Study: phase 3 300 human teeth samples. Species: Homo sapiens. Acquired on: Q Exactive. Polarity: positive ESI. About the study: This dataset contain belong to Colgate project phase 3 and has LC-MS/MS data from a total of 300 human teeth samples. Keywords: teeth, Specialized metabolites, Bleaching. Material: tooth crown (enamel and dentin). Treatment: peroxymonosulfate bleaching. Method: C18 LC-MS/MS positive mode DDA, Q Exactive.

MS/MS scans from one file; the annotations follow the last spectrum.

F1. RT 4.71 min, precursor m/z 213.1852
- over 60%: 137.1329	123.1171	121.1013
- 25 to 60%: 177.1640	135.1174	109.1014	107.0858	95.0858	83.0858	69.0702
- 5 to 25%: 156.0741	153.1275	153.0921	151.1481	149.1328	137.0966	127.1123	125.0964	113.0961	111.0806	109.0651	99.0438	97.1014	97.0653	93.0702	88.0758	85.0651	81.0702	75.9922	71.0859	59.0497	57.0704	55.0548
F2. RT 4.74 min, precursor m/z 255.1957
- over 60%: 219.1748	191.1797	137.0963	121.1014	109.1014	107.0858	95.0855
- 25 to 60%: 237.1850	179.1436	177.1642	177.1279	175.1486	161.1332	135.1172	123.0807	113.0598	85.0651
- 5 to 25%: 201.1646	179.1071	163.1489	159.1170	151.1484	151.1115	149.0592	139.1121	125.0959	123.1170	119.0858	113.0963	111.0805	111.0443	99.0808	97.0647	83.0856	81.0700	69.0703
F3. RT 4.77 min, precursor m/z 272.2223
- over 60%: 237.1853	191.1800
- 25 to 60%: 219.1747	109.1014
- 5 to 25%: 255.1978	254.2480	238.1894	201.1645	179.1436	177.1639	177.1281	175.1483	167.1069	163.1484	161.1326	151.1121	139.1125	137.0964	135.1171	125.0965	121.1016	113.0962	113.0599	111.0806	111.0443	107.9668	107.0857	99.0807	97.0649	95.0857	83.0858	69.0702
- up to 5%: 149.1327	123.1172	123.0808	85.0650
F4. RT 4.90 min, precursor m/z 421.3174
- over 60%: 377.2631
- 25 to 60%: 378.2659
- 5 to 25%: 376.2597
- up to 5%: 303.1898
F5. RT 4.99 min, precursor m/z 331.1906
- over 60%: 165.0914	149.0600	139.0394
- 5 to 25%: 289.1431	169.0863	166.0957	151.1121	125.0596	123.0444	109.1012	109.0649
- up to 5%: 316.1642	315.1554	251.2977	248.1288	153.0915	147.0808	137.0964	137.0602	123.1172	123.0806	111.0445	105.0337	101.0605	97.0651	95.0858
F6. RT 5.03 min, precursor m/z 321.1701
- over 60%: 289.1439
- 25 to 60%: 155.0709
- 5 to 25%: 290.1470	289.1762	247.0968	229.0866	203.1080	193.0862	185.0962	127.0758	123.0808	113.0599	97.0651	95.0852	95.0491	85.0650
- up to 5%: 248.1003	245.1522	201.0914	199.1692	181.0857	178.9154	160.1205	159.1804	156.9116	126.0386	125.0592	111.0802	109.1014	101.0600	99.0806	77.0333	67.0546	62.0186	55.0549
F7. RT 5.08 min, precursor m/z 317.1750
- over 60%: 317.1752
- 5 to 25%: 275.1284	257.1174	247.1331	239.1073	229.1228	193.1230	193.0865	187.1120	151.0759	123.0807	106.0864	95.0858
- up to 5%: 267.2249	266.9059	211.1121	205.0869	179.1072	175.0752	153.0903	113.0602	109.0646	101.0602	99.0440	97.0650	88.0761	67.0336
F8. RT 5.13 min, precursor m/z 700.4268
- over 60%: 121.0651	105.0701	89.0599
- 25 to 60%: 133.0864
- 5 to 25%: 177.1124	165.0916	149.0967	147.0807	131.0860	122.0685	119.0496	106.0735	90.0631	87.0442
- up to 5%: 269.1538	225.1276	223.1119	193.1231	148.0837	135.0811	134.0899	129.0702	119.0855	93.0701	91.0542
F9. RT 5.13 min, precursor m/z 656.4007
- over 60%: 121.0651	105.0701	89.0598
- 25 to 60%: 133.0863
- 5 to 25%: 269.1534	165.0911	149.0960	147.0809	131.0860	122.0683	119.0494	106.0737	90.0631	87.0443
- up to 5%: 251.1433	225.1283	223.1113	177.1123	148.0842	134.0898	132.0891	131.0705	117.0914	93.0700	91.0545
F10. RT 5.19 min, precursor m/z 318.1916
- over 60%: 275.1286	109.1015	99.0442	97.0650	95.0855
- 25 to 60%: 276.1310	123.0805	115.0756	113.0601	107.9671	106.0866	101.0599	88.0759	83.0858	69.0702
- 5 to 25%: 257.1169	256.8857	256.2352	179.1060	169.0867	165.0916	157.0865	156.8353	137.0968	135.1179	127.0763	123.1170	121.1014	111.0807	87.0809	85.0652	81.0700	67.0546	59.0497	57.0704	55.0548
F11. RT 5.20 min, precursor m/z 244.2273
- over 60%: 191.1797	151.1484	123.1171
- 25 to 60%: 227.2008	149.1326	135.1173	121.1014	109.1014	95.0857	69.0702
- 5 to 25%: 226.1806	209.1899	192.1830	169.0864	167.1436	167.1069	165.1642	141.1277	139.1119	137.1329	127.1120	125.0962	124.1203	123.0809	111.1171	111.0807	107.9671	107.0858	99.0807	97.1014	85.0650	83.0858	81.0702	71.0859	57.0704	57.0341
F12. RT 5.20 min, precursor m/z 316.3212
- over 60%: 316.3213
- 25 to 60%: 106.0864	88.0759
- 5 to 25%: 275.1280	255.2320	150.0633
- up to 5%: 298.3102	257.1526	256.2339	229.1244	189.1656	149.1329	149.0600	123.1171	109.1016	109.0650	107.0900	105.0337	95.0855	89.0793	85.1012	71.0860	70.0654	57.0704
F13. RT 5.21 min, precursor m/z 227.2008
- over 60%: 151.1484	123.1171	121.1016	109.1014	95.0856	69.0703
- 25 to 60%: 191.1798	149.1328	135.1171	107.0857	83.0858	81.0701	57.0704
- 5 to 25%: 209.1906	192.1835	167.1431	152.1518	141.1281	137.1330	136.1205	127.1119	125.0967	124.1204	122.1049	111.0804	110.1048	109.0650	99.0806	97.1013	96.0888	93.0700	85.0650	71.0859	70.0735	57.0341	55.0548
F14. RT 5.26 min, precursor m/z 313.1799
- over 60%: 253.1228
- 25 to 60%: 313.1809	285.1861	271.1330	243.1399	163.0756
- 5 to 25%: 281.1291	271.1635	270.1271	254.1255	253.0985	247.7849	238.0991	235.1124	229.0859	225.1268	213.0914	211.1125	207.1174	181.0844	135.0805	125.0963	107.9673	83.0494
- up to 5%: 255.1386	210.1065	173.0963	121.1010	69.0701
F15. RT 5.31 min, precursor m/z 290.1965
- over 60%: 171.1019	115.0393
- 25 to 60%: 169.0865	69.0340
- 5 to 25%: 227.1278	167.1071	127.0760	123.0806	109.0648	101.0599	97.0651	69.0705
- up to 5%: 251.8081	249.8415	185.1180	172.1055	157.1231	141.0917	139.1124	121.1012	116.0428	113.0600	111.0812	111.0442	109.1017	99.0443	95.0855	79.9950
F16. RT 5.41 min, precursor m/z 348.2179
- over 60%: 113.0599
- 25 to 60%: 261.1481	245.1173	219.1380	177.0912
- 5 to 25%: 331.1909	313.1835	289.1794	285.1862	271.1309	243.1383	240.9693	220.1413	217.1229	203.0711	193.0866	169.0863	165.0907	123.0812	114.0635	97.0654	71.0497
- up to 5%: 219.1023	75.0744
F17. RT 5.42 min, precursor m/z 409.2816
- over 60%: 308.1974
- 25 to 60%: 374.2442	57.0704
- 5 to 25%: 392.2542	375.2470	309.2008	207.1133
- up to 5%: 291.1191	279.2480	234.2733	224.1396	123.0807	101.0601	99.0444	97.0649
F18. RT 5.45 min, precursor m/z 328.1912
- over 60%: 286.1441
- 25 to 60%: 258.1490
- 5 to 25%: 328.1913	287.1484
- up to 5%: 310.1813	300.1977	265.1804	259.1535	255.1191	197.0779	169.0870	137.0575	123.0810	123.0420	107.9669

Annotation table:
F1 (213.1852): C13H25O2+; most likely C13H24O2 as [M+H]+. No structure assigned. Confidence 0.98.
Peak formulas, by exact mass: 55.0548 = C4H7+; 57.0704 = C4H9+; 59.0497 = C3H7O+; 69.0702 = C5H9+; 71.0859 = C5H11+; 81.0702 = C6H9+; 83.0858 = C6H11+; 85.0651 = C5H9O+; 93.0702 = C7H9+; 95.0858 = C7H11+; 97.0653 = C6H9O+; 97.1014 = C7H13+; 99.0438 = C5H7O2+; 107.0858 = C8H11+; 109.0651 = C7H9O+; 109.1014 = C8H13+; 111.0806 = C7H11O+; 113.0961 = C7H13O+; 123.1171 = C9H15+ (C4H10O2 lost); 125.0964 = C8H13O+ (C5H12O lost); 127.1123 = C8H15O+ (C5H10O lost); 135.1174 = C10H15+ (C3H10O2 lost); 137.1329 = C10H17+ (C3H8O2 lost); 149.1328 = C11H17+ (C2H8O2 lost); 151.1481 = C11H19+ (C2H6O2 lost); 153.1275 = C10H17O+ (C3H8O lost); 177.1640 = C13H21+ (2 H2O lost)
F2 (255.1957): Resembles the [M+H]+ spectrum of 7-methylidene-10-oxo-4-propan-2-ylundec-5-enoic acid (C=C(C=CC(CCC(=O)O)C(C)C)CCC(C)=O, m/z 253.1798); the precursor differs by +H2. So [M+H]+ of C15H26O3. The scaffold is a hypothesis.
Peak formulas, by exact mass: 69.0703 = C5H9+; 81.0700 = C6H9+; 83.0856 = C6H11+; 85.0651 = C5H9O+; 95.0855 = C7H11+; 97.0647 = C6H9O+; 99.0808 = C6H11O+; 107.0858 = C8H11+; 109.1014 = C8H13+; 111.0805 = C7H11O+; 113.0963 = C7H13O+; 119.0858 = C9H11+; 121.1014 = C9H13+; 123.0807 = C8H11O+; 123.1170 = C9H15+; 125.0959 = C8H13O+; 135.1172 = C10H15+; 137.0963 = C9H13O+; 139.1121 = C9H15O+; 151.1484 = C11H19+; 159.1170 = C12H15+ (C3H12O3 lost); 161.1332 = C12H17+ (C3H10O3 lost); 175.1486 = C13H19+ (C2H8O3 lost); 177.1279 = C12H17O+ (C3H10O2 lost); 177.1642 = C13H21+ (C2H6O3 lost); 179.1436 = C12H19O+ (C3H8O2 lost); 191.1797 = C14H23+ (CH2O2 + H2O lost); 201.1646 = C15H21+ (3 H2O lost); 219.1748 = C15H23O+ (2 H2O lost); 237.1850 = C15H25O2+ (H2O lost)
F3 (272.2223): C15H30NO3+; most likely C15H26O3 as [M+NH4]+. No structure assigned. Confidence 0.98.
Peak formulas, by exact mass: 69.0702 = C5H9+; 83.0858 = C6H11+; 85.0650 = C5H9O+; 95.0857 = C7H11+; 97.0649 = C6H9O+; 99.0807 = C6H11O+; 107.0857 = C8H11+; 109.1014 = C8H13+; 111.0443 = C6H7O2+; 111.0806 = C7H11O+; 113.0599 = C6H9O2+; 113.0962 = C7H13O+; 121.1016 = C9H13+; 123.1172 = C9H15+; 125.0965 = C8H13O+; 135.1171 = C10H15+; 137.0964 = C9H13O+; 139.1125 = C9H15O+; 149.1327 = C11H17+; 161.1326 = C12H17+; 163.1484 = C12H19+; 175.1483 = C13H19+ (C2H11NO3 lost); 177.1281 = C12H17O+ (C3H13NO2 lost); 177.1639 = C13H21+ (C2H9NO3 lost); 179.1436 = C12H19O+ (C3H11NO2 lost); 191.1800 = C14H23+ (CH7NO3 lost); 201.1645 = C15H21+ (H9NO3 lost); 219.1747 = C15H23O+ (2 H2O + NH3 lost); 237.1853 = C15H25O2+ (H2O + NH3 lost)
F4 (421.3174): Unassigned.
F5 (331.1906): Ion formula C20H27O4+; adduct and structure open.
Peak formulas, by exact mass: 95.0858 = C7H11+; 105.0337 = C7H5O+; 109.0649 = C7H9O+; 109.1012 = C8H13+; 123.0444 = C7H7O2+; 123.0806 = C8H11O+; 125.0596 = C7H9O2+; 139.0394 = C7H7O3+; 149.0600 = C9H9O2+; 151.1121 = C10H15O+; 165.0914 = C10H13O2+; 169.0863 = C9H13O3+; 289.1431 = C17H21O4+ (C3H6 lost)
F6 (321.1701): C18H25O5+; most likely C18H24O5 as [M+H]+. No structure assigned.
Peak formulas, by exact mass: 85.0650 = C5H9O+; 95.0491 = C6H7O+; 95.0852 = C7H11+; 97.0651 = C6H9O+; 113.0599 = C6H9O2+; 123.0808 = C8H11O+; 127.0758 = C7H11O2+; 155.0709 = C8H11O3+; 185.0962 = C13H13O+; 193.0862 = C11H13O3+; 203.1080 = C13H15O2+; 247.0968 = C14H15O4+ (C4H10O lost); 289.1439 = C17H21O4+ (CH4O lost)
F7 (317.1750): C19H25O4+; most likely C19H24O4 as [M+H]+. No structure assigned. Confidence 0.96.
Peak formulas, by exact mass: 95.0858 = C7H11+; 97.0650 = C6H9O+; 99.0440 = C5H7O2+; 101.0602 = C5H9O2+; 109.0646 = C7H9O+; 113.0602 = C6H9O2+; 123.0807 = C8H11O+; 151.0759 = C9H11O2+; 175.0752 = C11H11O2+; 179.1072 = C11H15O2+; 187.1120 = C13H15O+; 193.0865 = C11H13O3+; 193.1230 = C12H17O2+; 205.0869 = C12H13O3+; 211.1121 = C15H15O+; 229.1228 = C15H17O2+ (C4H8O2 lost); 239.1073 = C16H15O2+ (C3H10O2 lost); 247.1331 = C15H19O3+ (C4H6O lost); 257.1174 = C16H17O3+ (C3H8O lost); 275.1284 = C16H19O4+ (C3H6 lost); 317.1752 = precursor
F8 (700.4268): C36H62NO12+; most likely C36H58O12 as [M+NH4]+. No structure assigned.
Peak formulas, by exact mass: 87.0442 = C4H7O2+; 89.0599 = C4H9O2+; 91.0542 = C7H7+; 105.0701 = C8H9+; 119.0496 = C8H7O+; 121.0651 = C8H9O+; 131.0860 = C10H11+; 133.0864 = C6H13O3+; 147.0807 = C10H11O+; 149.0967 = C10H13O+; 165.0916 = C10H13O2+; 177.1124 = C8H17O4+; 223.1119 = C16H15O+; 269.1538 = C18H21O2+
F9 (656.4007): C34H58NO11+; most likely C34H54O11 as [M+NH4]+. No structure assigned. Confidence 0.96.
Possible structures for C34H54O11 [M+NH4]+ (probability): CC(c1ccccc1)c1ccc(OCCOCCOCCOCCOCCOCCOCCOCCOCCOCCO)cc1 (in silico) (0.08); CC(c1ccccc1)c1ccccc1OCCOCCOCCOCCOCCOCCOCCOCCOCCOCCO (in silico) (0.03); other (0.89)
Peak formulas, by exact mass: 87.0443 = C4H7O2+; 89.0598 = C4H9O2+; 105.0701 = C8H9+; 119.0494 = C8H7O+; 121.0651 = C8H9O+; 131.0860 = C10H11+; 133.0863 = C6H13O3+; 147.0809 = C10H11O+; 149.0960 = C10H13O+; 165.0911 = C10H13O2+; 177.1123 = C8H17O4+; 269.1534 = C18H21O2+
F10 (318.1916): Ion formula C15H28NO6+; adduct and structure open.
Peak formulas, by exact mass: 55.0548 = C4H7+; 57.0704 = C4H9+; 59.0497 = C3H7O+; 67.0546 = C5H7+; 69.0702 = C5H9+; 81.0700 = C6H9+; 83.0858 = C6H11+; 85.0652 = C5H9O+; 87.0809 = C5H11O+; 95.0855 = C7H11+; 97.0650 = C6H9O+; 99.0442 = C5H7O2+; 101.0599 = C5H9O2+; 109.1015 = C8H13+; 111.0807 = C7H11O+; 113.0601 = C6H9O2+; 115.0756 = C6H11O2+; 121.1014 = C9H13+; 123.0805 = C8H11O+; 123.1170 = C9H15+; 127.0763 = C7H11O2+; 135.1179 = C10H15+; 137.0968 = C9H13O+; 157.0865 = C8H13O3+; 165.0916 = C10H13O2+; 169.0867 = C9H13O3+
F11 (244.2273): Ion formula C14H30NO2+; adduct and structure open. Confidence 1.00.
Peak formulas, by exact mass: 57.0341 = C3H5O+; 57.0704 = C4H9+; 69.0702 = C5H9+; 71.0859 = C5H11+; 81.0702 = C6H9+; 83.0858 = C6H11+; 85.0650 = C5H9O+; 95.0857 = C7H11+; 97.1014 = C7H13+; 99.0807 = C6H11O+; 107.0858 = C8H11+; 109.1014 = C8H13+; 111.0807 = C7H11O+; 111.1171 = C8H15+; 121.1014 = C9H13+; 123.0809 = C8H11O+; 123.1171 = C9H15+; 125.0962 = C8H13O+; 127.1120 = C8H15O+; 141.1277 = C9H17O+; 149.1326 = C11H17+ (C3H13NO2 lost); 151.1484 = C11H19+ (C3H11NO2 lost); 165.1642 = C12H21+ (C2H9NO2 lost); 167.1436 = C11H19O+ (C3H11NO lost); 191.1797 = C14H23+ (2 H2O + NH3 lost); 209.1899 = C14H25O+ (H2O + NH3 lost); 227.2008 = C14H27O2+ (NH3 lost)
F12 (316.3212): Ion formula C19H42NO2+; adduct and structure open. Confidence 1.00.
Peak formulas, by exact mass: 57.0704 = C4H9+; 71.0860 = C5H11+; 85.1012 = C6H13+; 95.0855 = C7H11+; 109.1016 = C8H13+; 123.1171 = C9H15+; 149.1329 = C11H17+; 298.3102 = C19H40NO+ (H2O lost); 316.3213 = precursor
F13 (227.2008): Ion formula C14H27O2+; adduct and structure open. Confidence 1.00.
Peak formulas, by exact mass: 55.0548 = C4H7+; 57.0341 = C3H5O+; 57.0704 = C4H9+; 69.0703 = C5H9+; 71.0859 = C5H11+; 81.0701 = C6H9+; 83.0858 = C6H11+; 85.0650 = C5H9O+; 93.0700 = C7H9+; 95.0856 = C7H11+; 97.1013 = C7H13+; 99.0806 = C6H11O+; 107.0857 = C8H11+; 109.0650 = C7H9O+; 109.1014 = C8H13+; 111.0804 = C7H11O+; 121.1016 = C9H13+; 123.1171 = C9H15+; 125.0967 = C8H13O+; 127.1119 = C8H15O+; 137.1330 = C10H17+ (C4H10O2 lost); 141.1281 = C9H17O+ (C5H10O lost); 149.1328 = C11H17+ (C3H10O2 lost); 151.1484 = C11H19+ (C3H8O2 lost); 167.1431 = C11H19O+ (C3H8O lost); 191.1798 = C14H23+ (2 H2O lost); 209.1906 = C14H25O+ (H2O lost)
F14 (313.1799): C20H25O3+; most likely C20H24O3 as [M+H]+. No structure assigned. Likely class: Prenol lipids. Confidence 0.94.
Peak formulas, by exact mass: 69.0701 = C5H9+; 83.0494 = C5H7O+; 121.1010 = C9H13+; 125.0963 = C8H13O+; 135.0805 = C9H11O+; 163.0756 = C10H11O2+; 173.0963 = C12H13O+; 207.1174 = C16H15+; 211.1125 = C15H15O+; 213.0914 = C14H13O2+; 229.0859 = C14H13O3+ (C6H12 lost); 235.1124 = C17H15O+ (C3H10O2 lost); 238.0991 = C16H14O2+•; 253.1228 = C17H17O2+ (C3H8O lost); 255.1386 = C17H19O2+ (C3H6O lost); 271.1330 = C17H19O3+ (C3H6 lost); 285.1861 = C19H25O2+ (CO lost); 313.1809 = precursor
F15 (290.1965): C14H28NO5+; most likely C14H24O5 as [M+NH4]+. No structure assigned. Confidence 0.98.
Peak formulas, by exact mass: 69.0340 = C4H5O+; 69.0705 = C5H9+; 95.0855 = C7H11+; 97.0651 = C6H9O+; 101.0599 = C5H9O2+; 109.0648 = C7H9O+; 111.0442 = C6H7O2+; 115.0393 = C5H7O3+; 121.1012 = C9H13+; 123.0806 = C8H11O+; 127.0760 = C7H11O2+; 141.0917 = C8H13O2+; 171.1019 = C9H15O3+; 227.1278 = C12H19O4+ (C2H9NO lost)
F16 (348.2179): C20H30NO4+; most likely C20H26O4 as [M+NH4]+. No structure assigned. Confidence 0.98.
Peak formulas, by exact mass: 71.0497 = C4H7O+; 97.0654 = C6H9O+; 113.0599 = C6H9O2+; 123.0812 = C8H11O+; 165.0907 = C10H13O2+; 169.0863 = C9H13O3+; 177.0912 = C11H13O2+; 193.0866 = C11H13O3+; 203.0711 = C12H11O3+; 217.1229 = C14H17O2+; 219.1023 = C13H15O3+; 219.1380 = C14H19O2+; 243.1383 = C16H19O2+; 245.1173 = C15H17O3+; 261.1481 = C16H21O3+ (C4H9NO lost); 285.1862 = C19H25O2+ (CH5NO2 lost); 289.1794 = C18H25O3+ (C2H5NO lost); 331.1909 = C20H27O4+ (NH3 lost)
F17 (409.2816): Best ion formula, uncertain: C21H37N4O4+. Confidence 0.57.
Peak formulas, by exact mass: 57.0704 = C4H9+; 97.0649 = C6H9O+; 101.0601 = C5H9O2+; 207.1133 = C11H15N2O2+; 308.1974 = C16H26N3O3+; 374.2442 = C21H32N3O3+ (H2O + NH3 lost); 392.2542 = C21H34N3O4+ (NH3 lost)
F18 (328.1912): Ion formula C20H26NO3+; adduct and structure open.
Peak formulas, by exact mass: 258.1490 = C16H20NO2+ (C4H6O lost); 286.1441 = C17H20NO3+ (C3H6 lost); 328.1913 = precursor
